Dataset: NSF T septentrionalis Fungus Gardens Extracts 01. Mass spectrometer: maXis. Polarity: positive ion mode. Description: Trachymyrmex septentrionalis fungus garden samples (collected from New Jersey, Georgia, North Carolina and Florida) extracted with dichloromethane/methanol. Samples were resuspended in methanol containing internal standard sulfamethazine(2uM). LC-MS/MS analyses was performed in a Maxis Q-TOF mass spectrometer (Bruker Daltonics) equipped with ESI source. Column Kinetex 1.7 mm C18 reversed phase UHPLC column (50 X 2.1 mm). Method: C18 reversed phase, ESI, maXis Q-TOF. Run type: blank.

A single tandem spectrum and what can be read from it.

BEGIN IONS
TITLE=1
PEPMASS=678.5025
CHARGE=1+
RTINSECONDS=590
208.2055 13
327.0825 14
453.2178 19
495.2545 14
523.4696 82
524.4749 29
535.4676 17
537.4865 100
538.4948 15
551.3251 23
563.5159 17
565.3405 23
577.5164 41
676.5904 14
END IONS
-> Lipid: PE 31:0 (C36H72NO8P, [M+H]+). Sum composition; the individual chains are not resolved.
Peak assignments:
563.5159 C33H72O4P+ (loss of C3HNO4)
537.4865 C34H65O4+ (loss of C2H8NO4P)
523.4696 C33H63O4+ (loss of C3H10NO4P)
208.2055 C14H26N+
